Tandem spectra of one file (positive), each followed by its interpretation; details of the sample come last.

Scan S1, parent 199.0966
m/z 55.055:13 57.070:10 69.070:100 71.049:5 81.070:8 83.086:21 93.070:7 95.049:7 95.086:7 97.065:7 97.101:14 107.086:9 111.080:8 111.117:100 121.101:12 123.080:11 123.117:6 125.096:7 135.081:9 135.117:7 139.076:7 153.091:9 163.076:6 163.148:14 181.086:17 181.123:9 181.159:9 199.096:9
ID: Composition C10H15O4+; not identified further. Confidence 1.00. Observed at 7.5 min.
Fragment ions: 55.055 C4H7+; 57.070 C4H9+; 69.070 C5H9+; 71.049 C4H7O+; 81.070 C6H9+; 83.086 C6H11+; 93.070 C7H9+; 95.049 C6H7O+; 95.086 C7H11+; 97.065 C6H9O+; 97.101 C7H13+; 107.086 C8H11+ (C2H4O4 lost); 111.080 C7H11O+ (C3H4O3 lost); 111.117 C8H15+ (C2O4 lost); 123.080 C8H11O+ (C2H4O3 lost); 125.096 C8H13O+ (C2H2O3 lost); 135.081 C9H11O+ (CH2O2 + H2O lost); 139.076 C8H11O2+ (C2H4O2 lost); 153.091 C9H13O2+ (CH2O2 lost); 163.076 C10H11O2+ (2 H2O lost); 181.086 C10H13O3+ (H2O lost); 199.096 C10H15O4+ (precursor)

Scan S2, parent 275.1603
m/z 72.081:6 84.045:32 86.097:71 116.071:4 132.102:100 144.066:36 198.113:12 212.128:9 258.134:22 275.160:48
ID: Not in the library, but it fragments like gamma-Glutamylleucine (CC(C)CC(N=C(O)CCC(N)C(=O)O)C(=O)O) offset by +14.0157 = +CH2. Likely C12H22N2O5, observed as [M+H]+. Likely change: one more CH2 (methylated form or homolog). Observed at 7.6 min.
Fragment ions: 84.045 C4H6NO+; 86.097 C5H12N+; 116.071 C5H10NO2+; 132.102 C6H14NO2+; 144.066 C6H10NO3+; 198.113 C10H16NO3+ (C2H7NO2 lost); 212.128 C11H18NO3+ (CH5NO2 lost); 258.134 C12H20NO5+ (NH3 lost); 275.160 C12H23N2O5+ (precursor)

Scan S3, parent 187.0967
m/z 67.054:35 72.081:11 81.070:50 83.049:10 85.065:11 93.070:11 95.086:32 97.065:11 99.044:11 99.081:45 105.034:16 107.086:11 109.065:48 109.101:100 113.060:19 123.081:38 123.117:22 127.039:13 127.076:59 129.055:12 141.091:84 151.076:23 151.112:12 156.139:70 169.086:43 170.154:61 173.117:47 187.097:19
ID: C9H15O4+; most likely C9H14O4 as [M+H]+. No structure assigned. Confidence 0.92. Observed at 7.6 min.
Fragment ions: 67.054 C5H7+; 81.070 C6H9+; 83.049 C5H7O+; 85.065 C5H9O+; 93.070 C7H9+ (C2H6O4 lost); 95.086 C7H11+ (C2H4O4 lost); 97.065 C6H9O+ (C3H6O3 lost); 99.044 C5H7O2+ (C4H8O2 lost); 99.081 C6H11O+ (C3H4O3 lost); 105.034 C7H5O+ (C2H10O3 lost); 107.086 C8H11+ (CH4O4 lost); 109.065 C7H9O+ (C2H6O3 lost); 109.101 C8H13+ (CH2O4 lost); 113.060 C6H9O2+ (C3H6O2 lost); 123.081 C8H11O+ (CH2O2 + H2O lost); 127.039 C6H7O3+ (C3H8O lost); 127.076 C7H11O2+ (C2H4O2 lost); 129.055 C6H9O3+ (C3H6O lost); 141.091 C8H13O2+ (CH2O2 lost); 151.076 C9H11O2+ (2 H2O lost); 169.086 C9H13O3+ (H2O lost); 187.097 C9H15O4+ (precursor)

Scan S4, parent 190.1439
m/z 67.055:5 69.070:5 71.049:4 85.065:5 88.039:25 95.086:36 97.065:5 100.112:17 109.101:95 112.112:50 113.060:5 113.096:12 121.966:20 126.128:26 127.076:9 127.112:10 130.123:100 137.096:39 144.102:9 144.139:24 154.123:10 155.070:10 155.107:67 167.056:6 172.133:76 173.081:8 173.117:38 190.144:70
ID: Composition C9H20NO3+; not identified further. Confidence 1.00. Observed at 7.7 min.
Fragment ions: 67.055 C5H7+; 69.070 C5H9+; 71.049 C4H7O+; 85.065 C5H9O+; 88.039 C3H6NO2+; 95.086 C7H11+ (C2H9NO3 lost); 97.065 C6H9O+ (C3H11NO2 lost); 100.112 C6H14N+ (C3H6O3 lost); 109.101 C8H13+ (CH7NO3 lost); 112.112 C7H14N+ (C2H6O3 lost); 113.060 C6H9O2+ (C3H11NO lost); 113.096 C7H13O+ (C2H7NO2 lost); 126.128 C8H16N+ (CH2O2 + H2O lost); 127.076 C7H11O2+ (C2H9NO lost); 127.112 C8H15O+ (CH5NO2 lost); 130.123 C7H16NO+ (C2H4O2 lost); 137.096 C9H13O+ (2 H2O + NH3 lost); 144.102 C7H14NO2+ (C2H6O lost); 144.139 C8H18NO+ (CH2O2 lost); 154.123 C9H16NO+ (2 H2O lost); 155.107 C9H15O2+ (H2O + NH3 lost); 172.133 C9H18NO2+ (H2O lost); 173.117 C9H17O3+ (NH3 lost); 190.144 C9H20NO3+ (precursor)

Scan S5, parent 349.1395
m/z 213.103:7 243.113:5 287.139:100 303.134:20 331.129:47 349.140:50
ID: C17H21N2O6+; most likely C17H20N2O6 as [M+H]+. No structure assigned. Confidence 0.84. Observed at 7.7 min.
Fragment ions: 213.103 C13H13N2O+; 243.113 C14H15N2O2+; 287.139 C16H19N2O3+ (CH2O3 lost); 303.134 C16H19N2O4+ (CH2O2 lost); 331.129 C17H19N2O5+ (H2O lost); 349.140 C17H21N2O6+ (precursor)

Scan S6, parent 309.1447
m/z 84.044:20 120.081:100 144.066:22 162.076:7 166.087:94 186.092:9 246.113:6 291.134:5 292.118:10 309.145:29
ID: C15H21N2O5+; most likely C15H20N2O5 as [M+H]+. No structure assigned. Confidence 0.99. Observed at 7.8 min.
Fragment ions: 84.044 C4H6NO+; 120.081 C8H10N+; 144.066 C6H10NO3+; 162.076 C6H12NO4+; 166.087 C9H12NO2+; 186.092 C12H12NO+; 246.113 C14H16NO3+ (CH5NO2 lost); 291.134 C15H19N2O4+ (H2O lost); 292.118 C15H18NO5+ (NH3 lost); 309.145 C15H21N2O5+ (precursor)
Structure candidates for C15H20N2O5 [M+H]+, most likely first: 0.16 COC(=O)C(N)CCC(=O)NC(Cc1ccccc1)C(=O)O (in silico); 0.84 none of these

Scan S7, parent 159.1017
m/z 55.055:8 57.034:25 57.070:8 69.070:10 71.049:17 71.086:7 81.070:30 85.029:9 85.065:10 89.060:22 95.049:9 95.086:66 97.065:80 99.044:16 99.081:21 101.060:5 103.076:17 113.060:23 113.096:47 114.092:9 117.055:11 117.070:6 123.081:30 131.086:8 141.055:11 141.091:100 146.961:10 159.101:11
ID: C8H15O3+; most likely C8H14O3 as [M+H]+. No structure assigned. Confidence 0.97. Observed at 7.8 min.
Fragment ions: 55.055 C4H7+; 57.034 C3H5O+; 57.070 C4H9+; 69.070 C5H9+ (C3H6O3 lost); 71.049 C4H7O+ (C4H8O2 lost); 71.086 C5H11+ (C3H4O3 lost); 81.070 C6H9+ (C2H6O3 lost); 85.029 C4H5O2+ (C4H10O lost); 85.065 C5H9O+ (C3H6O2 lost); 89.060 C4H9O2+ (C4H6O lost); 95.049 C6H7O+ (C2H8O2 lost); 95.086 C7H11+ (CH2O2 + H2O lost); 97.065 C6H9O+ (C2H6O2 lost); 99.044 C5H7O2+ (C3H8O lost); 99.081 C6H11O+ (C2H4O2 lost); 101.060 C5H9O2+ (C3H6O lost); 103.076 C5H11O2+ (C3H4O lost); 113.060 C6H9O2+ (C2H6O lost); 113.096 C7H13O+ (CH2O2 lost); 117.055 C5H9O3+ (C3H6 lost); 123.081 C8H11O+ (2 H2O lost); 141.091 C8H13O2+ (H2O lost); 159.101 C8H15O3+ (precursor)

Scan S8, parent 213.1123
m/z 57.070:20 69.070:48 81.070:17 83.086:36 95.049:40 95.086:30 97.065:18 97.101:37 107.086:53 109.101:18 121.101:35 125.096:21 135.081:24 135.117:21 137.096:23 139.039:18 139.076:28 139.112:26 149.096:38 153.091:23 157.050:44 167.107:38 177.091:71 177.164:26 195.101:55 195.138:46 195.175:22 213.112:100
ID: Composition C11H17O4+; not identified further. Confidence 0.99. Observed at 7.8 min.
Fragment ions: 57.070 C4H9+; 69.070 C5H9+; 81.070 C6H9+; 83.086 C6H11+; 95.049 C6H7O+; 95.086 C7H11+; 97.065 C6H9O+; 97.101 C7H13+; 107.086 C8H11+; 109.101 C8H13+; 125.096 C8H13O+ (C3H4O3 lost); 135.081 C9H11O+ (C2H6O3 lost); 135.117 C10H15+ (CH2O4 lost); 137.096 C9H13O+ (C2H4O3 lost); 139.039 C7H7O3+ (C4H10O lost); 139.076 C8H11O2+ (C3H6O2 lost); 139.112 C9H15O+ (C2H2O3 lost); 149.096 C10H13O+ (CH2O2 + H2O lost); 153.091 C9H13O2+ (C2H4O2 lost); 157.050 C7H9O4+ (C4H8 lost); 167.107 C10H15O2+ (CH2O2 lost); 177.091 C11H13O2+ (2 H2O lost); 195.101 C11H15O3+ (H2O lost); 213.112 C11H17O4+ (precursor)

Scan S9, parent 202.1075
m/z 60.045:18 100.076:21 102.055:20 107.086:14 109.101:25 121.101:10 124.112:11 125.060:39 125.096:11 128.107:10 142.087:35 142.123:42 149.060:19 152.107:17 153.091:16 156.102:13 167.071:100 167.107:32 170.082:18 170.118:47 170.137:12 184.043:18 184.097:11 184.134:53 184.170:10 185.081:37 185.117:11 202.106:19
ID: Composition C9H16NO4+; not identified further. Confidence 0.99. Observed at 7.9 min.
Fragment ions: 60.045 C2H6NO+; 100.076 C5H10NO+; 102.055 C4H8NO2+; 107.086 C8H11+ (CH5NO4 lost); 109.101 C8H13+ (CH3NO4 lost); 124.112 C8H14N+ (CH2O4 lost); 125.060 C7H9O2+ (C2H7NO2 lost); 125.096 C8H13O+ (CH3NO3 lost); 128.107 C7H14NO+ (C2H2O3 lost); 142.087 C7H12NO2+ (C2H4O2 lost); 149.060 C9H9O2+ (2 H2O + NH3 lost); 156.102 C8H14NO2+ (CH2O2 lost); 167.071 C9H11O3+ (H2O + NH3 lost); 170.082 C8H12NO3+ (CH4O lost); 184.097 C9H14NO3+ (H2O lost); 185.081 C9H13O4+ (NH3 lost); 202.106 C9H16NO4+ (precursor)

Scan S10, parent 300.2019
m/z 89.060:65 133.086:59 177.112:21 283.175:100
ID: Hexaethylene glycol, OCCOCCOCCOCCOCCOCCO; C12H26O7, [M+NH4]+. No standard was run. Confidence 0.94. Observed at 7.9 min.
Fragment ions: 89.060 C4H9O2+ from *CCOCCO; 133.086 C6H13O3+ from *CCOCCOCCO; 283.175 C12H27O7+ (NH3 lost)
Structure candidates for C12H26O7 [M+NH4]+, most likely first: 0.94 Hexaethylene glycol, OCCOCCOCCOCCOCCOCCO; 0.06 none of these

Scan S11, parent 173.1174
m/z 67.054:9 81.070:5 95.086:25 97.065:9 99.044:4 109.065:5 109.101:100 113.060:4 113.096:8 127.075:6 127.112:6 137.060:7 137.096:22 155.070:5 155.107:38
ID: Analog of gamma-Decalactone (CCCCCCC1CCC(=O)O1); mass difference +1.9793, +O -CH2. Likely C9H16O3, observed as [M+H]+. The formula is firmer than the structure. Observed at 7.9 min.
Fragment ions: 67.054 C5H7+; 81.070 C6H9+ (C3H8O3 lost); 95.086 C7H11+ (C2H6O3 lost); 97.065 C6H9O+ (C3H8O2 lost); 99.044 C5H7O2+ (C4H10O lost); 109.065 C7H9O+ (C2H8O2 lost); 109.101 C8H13+ (CH2O2 + H2O lost); 113.060 C6H9O2+ (C3H8O lost); 113.096 C7H13O+ (C2H4O2 lost); 127.075 C7H11O2+ (C2H6O lost); 137.096 C9H13O+ (2 H2O lost); 155.107 C9H15O2+ (H2O lost)

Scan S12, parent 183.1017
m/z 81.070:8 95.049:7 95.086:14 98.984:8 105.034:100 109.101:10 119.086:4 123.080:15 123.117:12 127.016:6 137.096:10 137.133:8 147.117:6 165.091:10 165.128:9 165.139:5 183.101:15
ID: C10H15O3+; most likely C10H14O3 as [M+H]+. No structure assigned. Confidence 0.82. Observed at 7.9 min.
Fragment ions: 81.070 C6H9+; 95.049 C6H7O+ (C4H8O2 lost); 95.086 C7H11+ (C3H4O3 lost); 105.034 C7H5O+ (C3H10O2 lost); 109.101 C8H13+ (C2H2O3 lost); 119.086 C9H11+ (CH2O2 + H2O lost); 123.080 C8H11O+ (C2H4O2 lost); 137.096 C9H13O+ (CH2O2 lost); 165.091 C10H13O2+ (H2O lost); 183.101 C10H15O3+ (precursor)

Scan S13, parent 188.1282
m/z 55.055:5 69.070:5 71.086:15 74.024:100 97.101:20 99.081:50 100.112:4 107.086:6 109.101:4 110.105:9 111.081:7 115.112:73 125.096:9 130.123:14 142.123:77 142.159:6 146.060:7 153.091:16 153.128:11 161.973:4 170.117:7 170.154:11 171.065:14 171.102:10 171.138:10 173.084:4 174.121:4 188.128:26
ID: C9H18NO3+; most likely C9H17NO3 as [M+H]+. No structure assigned. Confidence 0.95. Observed at 8.0 min.
Fragment ions: 55.055 C4H7+; 69.070 C5H9+; 71.086 C5H11+; 74.024 C2H4NO2+; 97.101 C7H13+ (C2H5NO3 lost); 99.081 C6H11O+ (C3H7NO2 lost); 100.112 C6H14N+ (C3H4O3 lost); 107.086 C8H11+ (CH7NO3 lost); 109.101 C8H13+ (CH5NO3 lost); 111.081 C7H11O+ (C2H7NO2 lost); 115.112 C7H15O+ (C2H3NO2 lost); 125.096 C8H13O+ (CH5NO2 lost); 130.123 C7H16NO+ (C2H2O2 lost); 142.123 C8H16NO+ (CH2O2 lost); 153.091 C9H13O2+ (H2O + NH3 lost); 170.117 C9H16NO2+ (H2O lost); 171.102 C9H15O3+ (NH3 lost); 188.128 C9H18NO3+ (precursor)
Structure candidates for C9H17NO3 [M+H]+, most likely first: 0.52 2-amino-4-oxononanoic acid, CCCCCC(=O)CC(N)C(=O)O; 0.48 none of these

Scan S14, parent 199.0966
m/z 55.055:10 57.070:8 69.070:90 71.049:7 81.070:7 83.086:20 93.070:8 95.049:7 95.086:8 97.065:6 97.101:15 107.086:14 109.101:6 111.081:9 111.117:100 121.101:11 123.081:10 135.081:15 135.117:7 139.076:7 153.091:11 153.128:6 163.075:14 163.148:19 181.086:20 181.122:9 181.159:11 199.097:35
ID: Composition C10H15O4+; not identified further. Confidence 1.00. Observed at 8.0 min.
Fragment ions: 55.055 C4H7+; 57.070 C4H9+; 69.070 C5H9+; 71.049 C4H7O+; 81.070 C6H9+; 83.086 C6H11+; 93.070 C7H9+; 95.049 C6H7O+; 95.086 C7H11+; 97.065 C6H9O+; 97.101 C7H13+; 107.086 C8H11+ (C2H4O4 lost); 109.101 C8H13+ (C2H2O4 lost); 111.081 C7H11O+ (C3H4O3 lost); 111.117 C8H15+ (C2O4 lost); 123.081 C8H11O+ (C2H4O3 lost); 135.081 C9H11O+ (CH2O2 + H2O lost); 139.076 C8H11O2+ (C2H4O2 lost); 153.091 C9H13O2+ (CH2O2 lost); 163.075 C10H11O2+ (2 H2O lost); 181.086 C10H13O3+ (H2O lost); 199.097 C10H15O4+ (precursor)

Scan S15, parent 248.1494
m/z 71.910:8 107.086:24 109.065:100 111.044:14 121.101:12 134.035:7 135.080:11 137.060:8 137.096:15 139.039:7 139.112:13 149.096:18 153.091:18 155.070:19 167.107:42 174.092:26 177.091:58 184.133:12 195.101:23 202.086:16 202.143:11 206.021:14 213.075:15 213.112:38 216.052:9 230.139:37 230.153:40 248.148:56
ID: Composition C11H22NO5+; not identified further. Confidence 1.00. Observed at 8.0 min.
Fragment ions: 107.086 C8H11+; 109.065 C7H9O+; 111.044 C6H7O2+; 135.080 C9H11O+; 137.060 C8H9O2+; 137.096 C9H13O+; 139.112 C9H15O+; 149.096 C10H13O+ (CH9NO4 lost); 153.091 C9H13O2+ (C2H9NO3 lost); 155.070 C8H11O3+ (C3H11NO2 lost); 167.107 C10H15O2+ (CH7NO3 lost); 177.091 C11H13O2+ (H9NO3 lost); 184.133 C10H18NO2+ (CH2O2 + H2O lost); 195.101 C11H15O3+ (2 H2O + NH3 lost); 202.143 C10H20NO3+ (CH2O2 lost); 213.112 C11H17O4+ (H2O + NH3 lost); 230.139 C11H20NO4+ (H2O lost); 248.148 C11H22NO5+ (precursor)

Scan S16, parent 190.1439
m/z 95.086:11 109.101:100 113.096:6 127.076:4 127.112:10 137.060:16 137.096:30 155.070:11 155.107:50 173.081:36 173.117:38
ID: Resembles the [M+NH4]+ spectrum of gamma-Decalactone (CCCCCCC1CCC(=O)O1, m/z 188.1645); the precursor differs by +O -CH2. Ion C9H20NO3+, neutral C9H16O3. The scaffold is a hypothesis. Observed at 8.0 min.
Fragment ions: 95.086 C7H11+ (C2H9NO3 lost); 109.101 C8H13+ (CH7NO3 lost); 113.096 C7H13O+ (C2H7NO2 lost); 127.076 C7H11O2+ (C2H9NO lost); 137.096 C9H13O+ (2 H2O + NH3 lost); 155.107 C9H15O2+ (H2O + NH3 lost); 173.117 C9H17O3+ (NH3 lost)

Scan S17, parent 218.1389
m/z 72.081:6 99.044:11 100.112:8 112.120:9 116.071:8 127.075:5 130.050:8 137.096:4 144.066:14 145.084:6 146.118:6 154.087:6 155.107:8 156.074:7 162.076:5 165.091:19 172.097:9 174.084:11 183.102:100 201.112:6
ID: Composition C10H20NO4+; not identified further. Confidence 0.99. Observed at 8.1 min.
Fragment ions: 72.081 C4H10N+; 99.044 C5H7O2+; 100.112 C6H14N+; 116.071 C5H10NO2+; 127.075 C7H11O2+ (C3H9NO2 lost); 130.050 C5H8NO3+ (C5H12O lost); 137.096 C9H13O+ (CH7NO3 lost); 144.066 C6H10NO3+ (C4H10O lost); 146.118 C7H16NO2+ (C3H4O2 lost); 154.087 C8H12NO2+ (C2H8O2 lost); 155.107 C9H15O2+ (CH5NO2 lost); 162.076 C6H12NO4+ (C4H8 lost); 165.091 C10H13O2+ (2 H2O + NH3 lost); 172.097 C8H14NO3+ (C2H6O lost); 183.102 C10H15O3+ (H2O + NH3 lost); 201.112 C10H17O4+ (NH3 lost)

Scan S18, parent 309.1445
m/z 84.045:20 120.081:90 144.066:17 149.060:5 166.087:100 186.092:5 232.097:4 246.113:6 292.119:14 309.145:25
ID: C15H21N2O5+; most likely C15H20N2O5 as [M+H]+. No structure assigned. Confidence 0.99. Observed at 8.1 min.
Fragment ions: 84.045 C4H6NO+; 120.081 C8H10N+; 144.066 C6H10NO3+; 149.060 C9H9O2+; 166.087 C9H12NO2+; 186.092 C12H12NO+; 232.097 C13H14NO3+ (C2H7NO2 lost); 246.113 C14H16NO3+ (CH5NO2 lost); 292.119 C15H18NO5+ (NH3 lost); 309.145 C15H21N2O5+ (precursor)
Structure candidates for C15H20N2O5 [M+H]+, most likely first: 0.16 COC(=O)C(N)CCC(=O)NC(Cc1ccccc1)C(=O)O (in silico); 0.84 none of these

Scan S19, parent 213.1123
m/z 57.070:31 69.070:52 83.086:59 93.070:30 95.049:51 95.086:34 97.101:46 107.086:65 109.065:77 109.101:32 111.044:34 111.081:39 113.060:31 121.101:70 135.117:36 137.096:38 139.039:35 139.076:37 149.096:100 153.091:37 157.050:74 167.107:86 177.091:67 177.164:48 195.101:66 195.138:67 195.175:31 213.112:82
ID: Composition C11H17O4+; not identified further. Confidence 0.99. Observed at 8.2 min.
Fragment ions: 57.070 C4H9+; 69.070 C5H9+; 83.086 C6H11+; 93.070 C7H9+; 95.049 C6H7O+; 95.086 C7H11+; 97.101 C7H13+; 107.086 C8H11+; 109.065 C7H9O+; 109.101 C8H13+; 111.044 C6H7O2+; 111.081 C7H11O+; 113.060 C6H9O2+; 135.117 C10H15+ (CH2O4 lost); 137.096 C9H13O+ (C2H4O3 lost); 139.039 C7H7O3+ (C4H10O lost); 139.076 C8H11O2+ (C3H6O2 lost); 149.096 C10H13O+ (CH2O2 + H2O lost); 153.091 C9H13O2+ (C2H4O2 lost); 157.050 C7H9O4+ (C4H8 lost); 167.107 C10H15O2+ (CH2O2 lost); 177.091 C11H13O2+ (2 H2O lost); 195.101 C11H15O3+ (H2O lost); 213.112 C11H17O4+ (precursor)

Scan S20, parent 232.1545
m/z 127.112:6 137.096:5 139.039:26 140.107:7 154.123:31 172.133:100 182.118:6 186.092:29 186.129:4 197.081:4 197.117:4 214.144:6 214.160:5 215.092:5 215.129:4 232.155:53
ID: Composition C11H22NO4+; not identified further. Confidence 1.00. Observed at 8.2 min.
Fragment ions: 127.112 C8H15O+; 137.096 C9H13O+ (C2H9NO3 lost); 140.107 C8H14NO+ (C3H8O3 lost); 154.123 C9H16NO+ (C2H6O3 lost); 172.133 C9H18NO2+ (C2H4O2 lost); 182.118 C10H16NO2+ (CH6O2 lost); 197.117 C11H17O3+ (H2O + NH3 lost); 214.144 C11H20NO3+ (H2O lost); 215.129 C11H19O4+ (NH3 lost); 232.155 C11H22NO4+ (precursor)

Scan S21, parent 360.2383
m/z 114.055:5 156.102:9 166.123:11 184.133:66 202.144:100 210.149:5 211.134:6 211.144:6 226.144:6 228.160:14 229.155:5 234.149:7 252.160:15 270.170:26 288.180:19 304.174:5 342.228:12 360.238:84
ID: C18H34NO6+; most likely C18H33NO6 as [M+H]+. No structure assigned. Confidence 0.90. Observed at 8.2 min.
Fragment ions: 114.055 C5H8NO2+; 156.102 C8H14NO2+; 166.123 C10H16NO+; 184.133 C10H18NO2+; 202.144 C10H20NO3+; 210.149 C12H20NO2+; 211.134 C12H19O3+; 226.144 C12H20NO3+; 228.160 C12H22NO3+; 270.170 C14H24NO4+ (C4H10O2 lost); 288.180 C14H26NO5+ (C4H8O lost); 342.228 C18H32NO5+ (H2O lost); 360.238 C18H34NO6+ (precursor)

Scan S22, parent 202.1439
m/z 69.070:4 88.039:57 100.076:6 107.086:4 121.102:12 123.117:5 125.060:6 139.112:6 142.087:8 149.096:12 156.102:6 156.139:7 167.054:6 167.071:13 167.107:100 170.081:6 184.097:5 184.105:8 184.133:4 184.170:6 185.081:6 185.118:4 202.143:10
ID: Composition C10H20NO3+; not identified further. Confidence 1.00. Observed at 8.3 min.
Fragment ions: 69.070 C5H9+; 107.086 C8H11+ (C2H9NO3 lost); 123.117 C9H15+ (CH5NO3 lost); 125.060 C7H9O2+ (C3H11NO lost); 139.112 C9H15O+ (CH5NO2 lost); 149.096 C10H13O+ (2 H2O + NH3 lost); 156.102 C8H14NO2+ (C2H6O lost); 156.139 C9H18NO+ (CH2O2 lost); 167.107 C10H15O2+ (H2O + NH3 lost); 184.133 C10H18NO2+ (H2O lost); 185.118 C10H17O3+ (NH3 lost); 202.143 C10H20NO3+ (precursor)

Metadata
Listed for the study as a whole: Synechococcus, environmental samples
Acquired on: Q Exactive HF
Preparation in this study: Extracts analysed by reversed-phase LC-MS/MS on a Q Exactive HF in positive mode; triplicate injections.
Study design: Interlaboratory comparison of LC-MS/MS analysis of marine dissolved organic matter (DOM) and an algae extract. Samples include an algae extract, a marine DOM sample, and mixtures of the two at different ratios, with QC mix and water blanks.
Method: positive mode LC-MS/MS, Q Exactive HF
Material: algae extract
Title: DOM Interlab-LCMS 2021 - Lab24
Tags: InterLab Study, DOM
